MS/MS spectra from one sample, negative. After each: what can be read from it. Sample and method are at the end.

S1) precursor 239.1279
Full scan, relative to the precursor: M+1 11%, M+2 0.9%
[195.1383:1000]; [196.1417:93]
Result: Likely formula C13H20O4 ([M-H]-, ion C13H19O4-). Confidence 0.98. Elutes at 233 s. Collision energy 30.
Peak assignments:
  m/z 195.1383 C12H19O2- (loss of CO2)

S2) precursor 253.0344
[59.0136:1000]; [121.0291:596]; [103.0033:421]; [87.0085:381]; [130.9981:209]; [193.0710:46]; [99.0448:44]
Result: Ion formula C11H9O7-; adduct and structure open. Class: Benzene and substituted derivatives. Confidence 1.00. Elutes at 233 s. Collision energy 30.
Peak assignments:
  m/z 130.9981 C4H3O5- (loss of C7H6O2)
  m/z 121.0291 C7H5O2- (loss of C4H4O5)
  m/z 103.0033 C3H3O4- (loss of C8H6O3)
  m/z 87.0085 C3H3O3- (loss of C8H6O4)
  m/z 59.0136 C2H3O2- (loss of C9H6O5)

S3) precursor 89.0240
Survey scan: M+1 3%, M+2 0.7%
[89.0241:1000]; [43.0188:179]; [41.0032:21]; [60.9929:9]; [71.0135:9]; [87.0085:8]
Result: Ion formula C3H5O3-; adduct and structure open. Possibly formed in the source. Confidence 1.00. Elutes at 234 s. Collision energy 30.
Peak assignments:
  m/z 89.0241 C3H5O3- (precursor)
  m/z 71.0135 C3H3O2- (loss of H2O)
  m/z 60.9929 CHO3- (loss of C2H4)
  m/z 43.0188 C2H3O- (loss of CH2O2)
  m/z 41.0032 C2HO- (loss of CH4O2)

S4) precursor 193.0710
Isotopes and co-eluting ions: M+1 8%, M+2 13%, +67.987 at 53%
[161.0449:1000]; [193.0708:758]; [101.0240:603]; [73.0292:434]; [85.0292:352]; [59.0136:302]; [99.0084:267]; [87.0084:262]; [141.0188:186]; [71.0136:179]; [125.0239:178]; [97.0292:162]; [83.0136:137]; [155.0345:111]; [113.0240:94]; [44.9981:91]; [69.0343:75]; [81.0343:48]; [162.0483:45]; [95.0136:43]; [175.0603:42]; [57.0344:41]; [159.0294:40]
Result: Formula C7H14O6, ion [M-H]-. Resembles Quebrachitol (COC1C(O)C(O)C(O)C(O)C1O) but not peak for peak; possibly an isomer. A positional isomer or stereoisomer could give the same spectrum. Class: Organic oxygen compounds / Organooxygen compounds. Elutes at 234 s. Collision energy 30.
Peak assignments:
  m/z 193.0708 C7H13O6- (precursor)
  m/z 175.0603 C7H11O5- (loss of H2O)
  m/z 161.0449 C6H9O5- (loss of CH4O)
  m/z 159.0294 C6H7O5- (loss of CH6O)
  m/z 141.0188 C6H5O4- (loss of CH8O2)
  m/z 125.0239 C6H5O3- (loss of CH8O3)
  m/z 113.0240 C5H5O3- (loss of C2H8O3)
  m/z 101.0240 C4H5O3- (loss of C3H8O3)
  m/z 99.0084 C4H3O3- (loss of C3H10O3)
  m/z 97.0292 C5H5O2- (loss of C2H8O4)
  m/z 95.0136 C5H3O2- (loss of C2H10O4)
  m/z 87.0084 C3H3O3- (loss of C4H10O3)
  m/z 85.0292 C4H5O2- (loss of C3H8O4)
  m/z 83.0136 C4H3O2- (loss of C3H10O4)
  m/z 81.0343 C5H5O- (loss of C2H8O5)
  m/z 73.0292 C3H5O2- (loss of C4H8O4)
  m/z 71.0136 C3H3O2- (loss of C4H10O4)
  m/z 69.0343 C4H5O- (loss of C3H8O5)
  m/z 59.0136 C2H3O2- (loss of C5H10O4)
  m/z 57.0344 C3H5O- (loss of C4H8O5)

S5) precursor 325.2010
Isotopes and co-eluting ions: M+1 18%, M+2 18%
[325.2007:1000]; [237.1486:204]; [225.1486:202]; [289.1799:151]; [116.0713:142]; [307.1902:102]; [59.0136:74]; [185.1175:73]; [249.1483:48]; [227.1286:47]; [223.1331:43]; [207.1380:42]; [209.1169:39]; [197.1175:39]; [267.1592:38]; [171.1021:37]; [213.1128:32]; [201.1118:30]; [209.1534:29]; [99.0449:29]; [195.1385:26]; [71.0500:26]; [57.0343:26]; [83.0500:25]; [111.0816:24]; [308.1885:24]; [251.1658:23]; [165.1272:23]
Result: Ion formula C18H29O5-; adduct and structure open. Confidence 1.00. Elutes at 234 s. Collision energy 30.
Peak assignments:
  m/z 325.2007 C18H29O5- (precursor)
  m/z 307.1902 C18H27O4- (loss of H2O)
  m/z 289.1799 C18H25O3- (loss of 2 H2O)
  m/z 267.1592 C15H23O4- (loss of C3H6O)
  m/z 249.1483 C15H21O3- (loss of C3H8O2)
  m/z 237.1486 C14H21O3- (loss of C4H8O2)
  m/z 227.1286 C12H19O4- (loss of C6H10O)
  m/z 225.1486 C13H21O3- (loss of C5H8O2)
  m/z 223.1331 C13H19O3- (loss of C5H10O2)
  m/z 213.1128 C11H17O4- (loss of C7H12O)
  m/z 209.1534 C13H21O2- (loss of C5H8O3)
  m/z 209.1169 C12H17O3- (loss of C6H12O2)
  m/z 207.1380 C13H19O2- (loss of C5H10O3)
  m/z 201.1118 C10H17O4- (loss of C8H12O)
  m/z 197.1175 C11H17O3- (loss of C7H12O2)
  m/z 195.1385 C12H19O2- (loss of C6H10O3)
  m/z 185.1175 C10H17O3- (loss of C8H12O2)
  m/z 171.1021 C9H15O3- (loss of C9H14O2)
  m/z 165.1272 C11H17O- (loss of C7H12O4)
  m/z 111.0816 C7H11O-
  m/z 99.0449 C5H7O2-
  m/z 83.0500 C5H7O-
  m/z 71.0500 C4H7O-
  m/z 59.0136 C2H3O2-
  m/z 57.0343 C3H5O-

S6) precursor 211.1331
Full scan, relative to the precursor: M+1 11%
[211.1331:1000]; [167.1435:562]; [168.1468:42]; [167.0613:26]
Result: Ion formula C12H19O3-; adduct and structure open. Confidence 1.00. Elutes at 235 s. Collision energy 30.
Peak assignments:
  m/z 211.1331 C12H19O3- (precursor)
  m/z 167.1435 C11H19O- (loss of CO2)

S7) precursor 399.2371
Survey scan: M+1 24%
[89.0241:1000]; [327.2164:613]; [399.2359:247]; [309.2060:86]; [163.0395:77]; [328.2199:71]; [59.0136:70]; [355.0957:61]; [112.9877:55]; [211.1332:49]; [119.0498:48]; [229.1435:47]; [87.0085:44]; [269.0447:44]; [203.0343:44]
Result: Ion formula C21H35O7-; adduct and structure open. Confidence 1.00. Elutes at 236 s. Collision energy 30.
Peak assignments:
  m/z 399.2359 C21H35O7- (precursor)
  m/z 327.2164 C18H31O5- (loss of C3H4O2)
  m/z 309.2060 C18H29O4- (loss of C3H6O3)
  m/z 229.1435 C12H21O4- (loss of C9H14O3)
  m/z 211.1332 C12H19O3- (loss of C9H16O4)
  m/z 203.0343 C11H7O4- (loss of C10H28O3)
  m/z 163.0395 C9H7O3-
  m/z 119.0498 C8H7O-
  m/z 112.9877 C4HO4-
  m/z 89.0241 C3H5O3-
  m/z 87.0085 C3H3O3-
  m/z 59.0136 C2H3O2-

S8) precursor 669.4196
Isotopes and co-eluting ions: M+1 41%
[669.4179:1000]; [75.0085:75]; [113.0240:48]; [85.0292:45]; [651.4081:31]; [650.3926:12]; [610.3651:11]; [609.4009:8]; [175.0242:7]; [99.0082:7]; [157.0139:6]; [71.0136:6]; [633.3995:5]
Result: Ion formula C36H61O11-; adduct and structure open. Confidence 0.99. Elutes at 237 s. Collision energy 30.
Peak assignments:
  m/z 669.4179 C36H61O11- (precursor)
  m/z 651.4081 C36H59O10- (loss of H2O)
  m/z 633.3995 C36H57O9- (loss of 2 H2O)
  m/z 175.0242 C6H7O6-
  m/z 157.0139 C6H5O5-
  m/z 113.0240 C5H5O3-
  m/z 99.0082 C4H3O3-
  m/z 85.0292 C4H5O2-
  m/z 75.0085 C2H3O3-
  m/z 71.0136 C3H3O2-

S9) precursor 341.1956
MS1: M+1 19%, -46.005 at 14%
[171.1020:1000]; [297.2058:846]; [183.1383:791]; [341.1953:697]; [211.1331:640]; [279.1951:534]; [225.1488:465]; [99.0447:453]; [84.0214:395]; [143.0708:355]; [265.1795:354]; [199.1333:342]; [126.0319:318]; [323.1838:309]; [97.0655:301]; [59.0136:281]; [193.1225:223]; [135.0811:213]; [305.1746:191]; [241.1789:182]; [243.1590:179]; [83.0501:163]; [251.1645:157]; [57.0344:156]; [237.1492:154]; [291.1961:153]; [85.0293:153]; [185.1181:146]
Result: Ion formula C18H29O6-; adduct and structure open. Confidence 0.99. Elutes at 237 s. Collision energy 30.
Peak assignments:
  m/z 341.1953 C18H29O6- (precursor)
  m/z 305.1746 C18H25O4- (loss of 2 H2O)
  m/z 297.2058 C17H29O4- (loss of CO2)
  m/z 279.1951 C17H27O3- (loss of CH2O3)
  m/z 265.1795 C16H25O3- (loss of C2H4O3)
  m/z 251.1645 C15H23O3- (loss of C3H6O3)
  m/z 243.1590 C13H23O4- (loss of C5H6O2)
  m/z 237.1492 C14H21O3- (loss of C4H8O3)
  m/z 225.1488 C13H21O3- (loss of C5H8O3)
  m/z 211.1331 C12H19O3- (loss of C6H10O3)
  m/z 199.1333 C11H19O3- (loss of C7H10O3)
  m/z 193.1225 C12H17O2- (loss of C6H12O4)
  m/z 185.1181 C10H17O3- (loss of C8H12O3)
  m/z 183.1383 C11H19O2- (loss of C7H10O4)
  m/z 171.1020 C9H15O3- (loss of C9H14O3)
  m/z 143.0708 C7H11O3- (loss of C11H18O3)
  m/z 135.0811 C9H11O-
  m/z 126.0319 C6H6O3-•
  m/z 99.0447 C5H7O2-
  m/z 97.0655 C6H9O-
  m/z 85.0293 C4H5O2-
  m/z 83.0501 C5H7O-
  m/z 59.0136 C2H3O2-
  m/z 57.0344 C3H5O-

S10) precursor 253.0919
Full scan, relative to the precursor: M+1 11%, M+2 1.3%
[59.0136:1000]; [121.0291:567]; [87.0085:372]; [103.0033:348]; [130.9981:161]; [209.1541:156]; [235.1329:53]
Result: Ion formula C9H17O8-; adduct and structure open. Confidence 0.99. Elutes at 238 s. Collision energy 30.
Chance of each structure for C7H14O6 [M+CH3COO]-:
  Quebrachitol, COC1C(O)C(O)C(O)C(O)C1O: 0.10
  Methyl beta-galactoside, COC1OC(CO)C(O)C(O)C1O: 0.04
  none of these: 0.86
Peak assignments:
  m/z 130.9981 C4H3O5- (loss of C5H14O3)
  m/z 121.0291 C7H5O2- (loss of C2H12O6)
  m/z 103.0033 C3H3O4- (loss of C6H14O4)
  m/z 87.0085 C3H3O3- (loss of C6H14O5)
  m/z 59.0136 C2H3O2- (loss of C7H14O6)

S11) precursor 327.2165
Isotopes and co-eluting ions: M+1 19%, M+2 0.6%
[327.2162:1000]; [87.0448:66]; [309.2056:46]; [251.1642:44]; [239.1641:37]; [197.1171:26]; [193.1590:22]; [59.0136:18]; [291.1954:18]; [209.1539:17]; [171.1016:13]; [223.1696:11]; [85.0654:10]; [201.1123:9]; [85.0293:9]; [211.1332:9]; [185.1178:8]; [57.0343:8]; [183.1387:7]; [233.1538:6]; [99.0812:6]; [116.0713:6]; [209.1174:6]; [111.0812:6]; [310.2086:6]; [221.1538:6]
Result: Ion formula C18H31O5-; adduct and structure open. Class: Fatty Acyls. Confidence 1.00. Elutes at 238 s. Collision energy 30.
Peak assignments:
  m/z 327.2162 C18H31O5- (precursor)
  m/z 309.2056 C18H29O4- (loss of H2O)
  m/z 291.1954 C18H27O3- (loss of 2 H2O)
  m/z 251.1642 C15H23O3- (loss of C3H8O2)
  m/z 239.1641 C14H23O3- (loss of C4H8O2)
  m/z 233.1538 C15H21O2- (loss of C3H10O3)
  m/z 223.1696 C14H23O2- (loss of C4H8O3)
  m/z 221.1538 C14H21O2- (loss of C4H10O3)
  m/z 211.1332 C12H19O3- (loss of C6H12O2)
  m/z 209.1539 C13H21O2- (loss of C5H10O3)
  m/z 209.1174 C12H17O3- (loss of C6H14O2)
  m/z 201.1123 C10H17O4- (loss of C8H14O)
  m/z 197.1171 C11H17O3- (loss of C7H14O2)
  m/z 193.1590 C13H21O- (loss of C5H10O4)
  m/z 185.1178 C10H17O3- (loss of C8H14O2)
  m/z 183.1387 C11H19O2- (loss of C7H12O3)
  m/z 171.1016 C9H15O3- (loss of C9H16O2)
  m/z 111.0812 C7H11O-
  m/z 99.0812 C6H11O-
  m/z 87.0448 C4H7O2-
  m/z 85.0654 C5H9O-
  m/z 85.0293 C4H5O2-
  m/z 59.0136 C2H3O2-
  m/z 57.0343 C3H5O-

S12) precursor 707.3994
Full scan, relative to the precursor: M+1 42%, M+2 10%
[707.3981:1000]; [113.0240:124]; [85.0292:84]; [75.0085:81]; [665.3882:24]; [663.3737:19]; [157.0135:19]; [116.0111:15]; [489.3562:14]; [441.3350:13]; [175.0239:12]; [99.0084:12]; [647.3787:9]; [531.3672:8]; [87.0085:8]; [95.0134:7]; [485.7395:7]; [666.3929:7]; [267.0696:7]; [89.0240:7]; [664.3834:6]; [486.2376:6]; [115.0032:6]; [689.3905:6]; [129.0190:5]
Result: Likely formula C38H60O12 ([M-H]-, ion C38H59O12-). Confidence 0.98. Elutes at 239 s. Collision energy 30.
Peak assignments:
  m/z 707.3981 C38H59O12- (precursor)
  m/z 665.3882 C36H57O11- (loss of C2H2O)
  m/z 663.3737 C36H55O11- (loss of C2H4O)
  m/z 647.3787 C36H55O10- (loss of C2H4O2)
  m/z 531.3672 C32H51O6- (loss of C6H8O6)
  m/z 489.3562 C30H49O5-
  m/z 441.3350 C29H45O3-
  m/z 175.0239 C6H7O6-
  m/z 157.0135 C6H5O5-
  m/z 129.0190 C5H5O4-
  m/z 115.0032 C4H3O4-
  m/z 113.0240 C5H5O3-
  m/z 99.0084 C4H3O3-
  m/z 95.0134 C5H3O2-
  m/z 89.0240 C3H5O3-
  m/z 87.0085 C3H3O3-
  m/z 85.0292 C4H5O2-
  m/z 75.0085 C2H3O3-

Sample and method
Source: Medicago sativa (alfalfa silage)
Acquired on: Thermo Orbitrap Exploris 120
Material: alfalfa silage
Treatment: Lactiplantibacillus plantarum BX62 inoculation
Method: negative mode
Sample metadata: factor: BX62 inoculation; sample source: BX62 Silage; chromatography: Reversed phase; Phenomenex Kinetex HILIC (50 x 2.1 mm, 2.6 μm)
Project: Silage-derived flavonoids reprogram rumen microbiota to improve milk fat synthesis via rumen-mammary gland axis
